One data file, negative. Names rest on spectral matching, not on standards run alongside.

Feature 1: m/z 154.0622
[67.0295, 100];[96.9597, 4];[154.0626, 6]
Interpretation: Likely formula C6H9N3O2 ([M-H]-, ion C6H8N3O2-). Eluted at 76 s. CE 40.
Candidates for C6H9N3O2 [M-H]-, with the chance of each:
  3-(1-Pyrazolyl)-alanine, NC(Cn1cccn1)C(=O)O 0.30
  2-imidazol-1-ylethylcarbamic acid, O=C(O)NCCn1ccnc1 0.05
  something else 0.65
Peak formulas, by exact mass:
  154.0626 C6H8N3O2- (precursor)
  67.0295 C3H3N2-

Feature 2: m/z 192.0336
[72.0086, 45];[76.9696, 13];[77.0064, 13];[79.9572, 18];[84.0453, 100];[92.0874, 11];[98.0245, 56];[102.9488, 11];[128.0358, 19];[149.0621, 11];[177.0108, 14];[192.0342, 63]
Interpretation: Likely formula C6H11NO4S ([M-H]-, ion C6H10NO4S-). Class: Carboxylic acids and derivatives. Eluted at 80 s. CE 40.
Candidates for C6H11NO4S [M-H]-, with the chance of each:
  2-acetamido-3-methylsulfinylpropanoic acid, CC(=O)NC(C[S+](C)[O-])C(=O)O 0.06
  2-formamido-4-methylsulfinylbutanoic acid, CS(=O)CCC(NC=O)C(=O)O (in silico) 0.04
  something else 0.90
Peak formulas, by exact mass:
  192.0342 C6H10NO4S- (precursor)
  128.0358 C5H6NO3-
  98.0245 C4H4NO2-
  84.0453 C4H6NO-
  77.0064 C2H5OS-
  76.9696 CHO2S-
  72.0086 C2H2NO2-

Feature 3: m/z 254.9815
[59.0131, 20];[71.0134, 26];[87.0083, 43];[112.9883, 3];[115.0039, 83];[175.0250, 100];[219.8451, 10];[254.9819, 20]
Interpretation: Likely formula C6H8O9S ([M-H]-, ion C6H7O9S-). Eluted at 81 s. CE 40.
Candidates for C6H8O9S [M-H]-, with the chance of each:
  ascorbic acid 2-sulfate, O=C1OC(C(O)CO)C(O)=C1OS(=O)(=O)O 0.17
  Ascorbic acid 3-sulfate, O=C1OC(C(O)CO)C(OS(=O)(=O)O)=C1O 0.13
  something else 0.70
Peak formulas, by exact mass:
  254.9819 C6H7O9S- (precursor)
  175.0250 C6H7O6-
  115.0039 C4H3O4-
  87.0083 C3H3O3-
  71.0134 C3H3O2-
  59.0131 C2H3O2-

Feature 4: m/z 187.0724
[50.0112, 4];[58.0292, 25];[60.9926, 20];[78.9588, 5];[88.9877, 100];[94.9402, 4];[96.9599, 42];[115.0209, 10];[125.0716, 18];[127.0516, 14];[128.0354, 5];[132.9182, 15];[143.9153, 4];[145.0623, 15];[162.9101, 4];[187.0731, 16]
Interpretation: Ion formula C7H11N2O4-; adduct and structure open. Class: Carboxylic acids and derivatives. Eluted at 82 s. CE 40.
Peak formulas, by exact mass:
  187.0731 C7H11N2O4- (precursor)
  145.0623 C5H9N2O3-
  128.0354 C5H6NO3-
  127.0516 C5H7N2O2-
  125.0716 C6H9N2O-
  88.9877 C2HO4-
  60.9926 CHO3-
  58.0292 C2H4NO-

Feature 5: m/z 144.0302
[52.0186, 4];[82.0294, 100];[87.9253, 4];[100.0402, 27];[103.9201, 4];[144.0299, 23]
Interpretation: Ion formula C5H6NO4-; adduct and structure open. Eluted at 83 s. CE 40.
Peak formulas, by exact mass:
  144.0299 C5H6NO4- (precursor)
  100.0402 C4H6NO2-
  82.0294 C4H4NO-

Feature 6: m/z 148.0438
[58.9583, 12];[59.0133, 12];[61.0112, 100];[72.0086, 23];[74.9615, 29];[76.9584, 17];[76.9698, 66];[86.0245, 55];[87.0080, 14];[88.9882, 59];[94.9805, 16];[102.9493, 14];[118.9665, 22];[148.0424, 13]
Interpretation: Likely formula C5H11NO2S ([M-H]-, ion C5H10NO2S-). Eluted at 88 s. CE 40.
Candidates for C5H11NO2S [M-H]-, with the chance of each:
  S-Ethyl-cysteine, CCSCC(N)C(=O)O 0.19
  2-amino-3-dimethylsulfoniopropanoate, C[S+](C)CC(N)C(=O)[O-] 0.07
  something else 0.74
Peak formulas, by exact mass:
  148.0424 C5H10NO2S- (precursor)
  86.0245 C3H4NO2-
  76.9698 CHO2S-
  72.0086 C2H2NO2-
  61.0112 C2H5S-
  59.0133 C2H3O2-

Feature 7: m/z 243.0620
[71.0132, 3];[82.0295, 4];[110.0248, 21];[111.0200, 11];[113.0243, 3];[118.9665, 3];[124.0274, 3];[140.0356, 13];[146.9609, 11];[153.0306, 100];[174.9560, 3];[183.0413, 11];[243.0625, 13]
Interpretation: Putatively Pseudouridine (C9H12N2O6, [M-H]-): OCC1OC(c2cnc(O)nc2O)C(O)C1O. Compound class: Nucleoside and nucleotide analogues. Eluted at 89 s. CE 40.
Peak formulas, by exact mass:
  243.0625 C9H11N2O6- (precursor)
  183.0413 C7H7N2O4-
  153.0306 C6H5N2O3-
  140.0356 C6H6NO3-
  111.0200 C4H3N2O2- (piece *c1cnc(O)nc1O)
  110.0248 C5H4NO2-

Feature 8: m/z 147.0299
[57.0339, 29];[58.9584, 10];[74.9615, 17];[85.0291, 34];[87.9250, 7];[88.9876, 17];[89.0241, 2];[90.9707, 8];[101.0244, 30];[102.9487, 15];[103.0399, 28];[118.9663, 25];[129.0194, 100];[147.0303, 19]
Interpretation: Ion formula C5H7O5-; adduct and structure open. Class: Hydroxy acids and derivatives. Eluted at 92 s. CE 40.
Peak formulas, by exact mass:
  147.0303 C5H7O5- (precursor)
  129.0194 C5H5O4-
  103.0399 C4H7O3-
  101.0244 C4H5O3-
  88.9876 C2HO4-
  85.0291 C4H5O2-
  57.0339 C3H5O-

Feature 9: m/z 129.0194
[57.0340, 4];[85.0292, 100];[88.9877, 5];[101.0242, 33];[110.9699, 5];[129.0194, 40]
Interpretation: Ion formula C5H5O4-; adduct and structure open. Eluted at 97 s. CE 40.
Peak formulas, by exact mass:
  129.0194 C5H5O4- (precursor)
  101.0242 C4H5O3-
  88.9877 C2HO4-
  85.0292 C4H5O2-

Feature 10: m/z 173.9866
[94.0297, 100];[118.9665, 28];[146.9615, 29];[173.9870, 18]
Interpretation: Likely formula C5H5NO4S ([M-H]-, ion C5H4NO4S-). Eluted at 101 s. CE 40.
Peak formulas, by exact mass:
  173.9870 C5H4NO4S- (precursor)
  94.0297 C5H4NO-

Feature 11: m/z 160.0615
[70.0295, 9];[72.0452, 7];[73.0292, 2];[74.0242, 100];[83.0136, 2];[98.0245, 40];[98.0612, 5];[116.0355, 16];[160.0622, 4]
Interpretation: [M-H]- of C6H11NO4; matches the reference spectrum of O=C(O)C(N=C(C)O)C(C)O. Eluted at 104 s. CE 40.
Peak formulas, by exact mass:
  160.0622 C6H10NO4- (precursor)
  116.0355 C4H6NO3-
  98.0245 C4H4NO2-
  74.0242 C2H4NO2- glycinate
  72.0452 C3H6NO-
  70.0295 C3H4NO-

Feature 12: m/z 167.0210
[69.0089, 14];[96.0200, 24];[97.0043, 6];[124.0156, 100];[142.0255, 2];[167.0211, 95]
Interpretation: Putatively Uric acid (C5H4N4O3, [M-H]-): O=c1[nH]c(=O)c2[nH]c(=O)[nH]c2[nH]1. Compound class: Imidazopyrimidines. Eluted at 110 s. CE 40.
Peak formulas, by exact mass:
  167.0211 C5H3N4O3- (precursor)
  124.0156 C4H2N3O2-
  97.0043 C3HN2O2-
  96.0200 C3H2N3O-
  69.0089 C2HN2O-

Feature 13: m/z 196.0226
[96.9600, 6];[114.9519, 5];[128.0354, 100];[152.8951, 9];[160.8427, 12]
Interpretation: Ion formula C6H7NNaO5-; adduct and structure open. Class: Carboxylic acids and derivatives. This ion alone may not settle the call. Eluted at 111 s. CE 40.
Peak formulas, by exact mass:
  128.0354 C5H6NO3-

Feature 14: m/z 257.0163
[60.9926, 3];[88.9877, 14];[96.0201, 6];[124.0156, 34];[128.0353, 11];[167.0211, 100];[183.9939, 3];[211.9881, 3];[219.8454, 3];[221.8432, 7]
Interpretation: Best ion formula, uncertain: C7H5N4O7-. Eluted at 111 s. CE 40.
Peak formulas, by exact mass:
  167.0211 C5H3N4O3-
  124.0156 C4H2N3O2-
  96.0201 C3H2N3O-
  88.9877 C2HO4-

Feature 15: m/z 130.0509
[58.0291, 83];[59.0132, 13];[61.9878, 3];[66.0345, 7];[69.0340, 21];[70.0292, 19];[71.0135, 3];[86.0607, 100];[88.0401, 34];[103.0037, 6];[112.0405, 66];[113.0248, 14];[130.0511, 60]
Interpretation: Ion formula C5H8NO3-; adduct and structure open. Eluted at 113 s. CE 40.
Peak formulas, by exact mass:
  130.0511 C5H8NO3- (precursor)
  113.0248 C5H5O3-
  112.0405 C5H6NO2-
  88.0401 C3H6NO2-
  86.0607 C4H8NO-
  70.0292 C3H4NO-
  69.0340 C4H5O-
  66.0345 C4H4N-
  59.0132 C2H3O2-
  58.0291 C2H4NO-

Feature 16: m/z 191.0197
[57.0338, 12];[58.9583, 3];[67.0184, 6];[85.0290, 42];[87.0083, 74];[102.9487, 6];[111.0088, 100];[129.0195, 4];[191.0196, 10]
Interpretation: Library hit: Citric acid; C6H8O7; [M-H]-; O=C(O)CC(O)(CC(=O)O)C(=O)O. (Organic acids and derivatives > Carboxylic acids and derivatives). Eluted at 113 s. CE 40.
Peak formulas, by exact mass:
  191.0196 C6H7O7- (precursor)
  129.0195 C5H5O4-
  111.0088 C5H3O3-
  87.0083 C3H3O3-
  85.0290 C4H5O2-
  67.0184 C4H3O-
  57.0338 C3H5O-

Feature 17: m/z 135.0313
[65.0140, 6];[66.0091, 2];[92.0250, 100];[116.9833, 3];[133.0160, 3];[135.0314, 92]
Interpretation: Ion formula C5H3N4O-; adduct and structure open. Class: Imidazopyrimidines. Eluted at 121 s. CE 40.
Peak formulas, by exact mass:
  135.0314 C5H3N4O- (precursor)
  92.0250 C4H2N3-
  65.0140 C3HN2-

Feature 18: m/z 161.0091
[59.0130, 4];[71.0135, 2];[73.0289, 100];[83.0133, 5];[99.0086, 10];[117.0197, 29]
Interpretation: Ion formula C5H5O6-; adduct and structure open. Eluted at 122 s. CE 40.
Peak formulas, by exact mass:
  117.0197 C4H5O4-
  99.0086 C4H3O3-
  83.0133 C4H3O2-
  73.0289 C3H5O2-

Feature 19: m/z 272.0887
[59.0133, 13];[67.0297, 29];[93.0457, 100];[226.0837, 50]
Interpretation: Ion formula C10H14N3O6-; adduct and structure open. Eluted at 134 s. CE 40.
Peak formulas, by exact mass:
  226.0837 C9H12N3O4-
  93.0457 C5H5N2-
  67.0297 C3H3N2-
  59.0133 C2H3O2-

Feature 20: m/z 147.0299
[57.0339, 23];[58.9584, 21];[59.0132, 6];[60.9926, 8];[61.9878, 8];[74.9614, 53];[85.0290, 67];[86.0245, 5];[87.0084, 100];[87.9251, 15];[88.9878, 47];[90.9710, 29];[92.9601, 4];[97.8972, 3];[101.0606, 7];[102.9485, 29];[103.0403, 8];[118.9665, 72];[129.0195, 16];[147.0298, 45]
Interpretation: Ion formula C5H7O5-; adduct and structure open. Eluted at 135 s. CE 40.
Peak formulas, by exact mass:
  147.0298 C5H7O5- (precursor)
  129.0195 C5H5O4-
  103.0403 C4H7O3-
  88.9878 C2HO4-
  87.0084 C3H3O3-
  85.0290 C4H5O2-
  60.9926 CHO3-
  59.0132 C2H3O2-
  57.0339 C3H5O-

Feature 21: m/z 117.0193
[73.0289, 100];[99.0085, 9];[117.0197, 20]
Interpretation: Ion formula C4H5O4-; adduct and structure open. Eluted at 137 s. CE 40.
Peak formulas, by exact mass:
  117.0197 C4H5O4- (precursor)
  99.0085 C4H3O3-
  73.0289 C3H5O2-

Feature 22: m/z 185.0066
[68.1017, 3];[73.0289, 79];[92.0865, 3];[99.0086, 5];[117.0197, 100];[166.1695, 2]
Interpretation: Ion formula C5H6NaO6-; adduct and structure open. This ion alone may not settle the call. Eluted at 138 s. CE 40.
Peak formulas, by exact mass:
  117.0197 C4H5O4-
  99.0086 C4H3O3-
  73.0289 C3H5O2-

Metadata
Species: Canis lupus familiaris
MS platform: Thermo Q Exactive Orbitrap
Study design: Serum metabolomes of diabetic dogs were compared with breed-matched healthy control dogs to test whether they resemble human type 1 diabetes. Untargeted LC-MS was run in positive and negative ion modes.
Material: serum
Run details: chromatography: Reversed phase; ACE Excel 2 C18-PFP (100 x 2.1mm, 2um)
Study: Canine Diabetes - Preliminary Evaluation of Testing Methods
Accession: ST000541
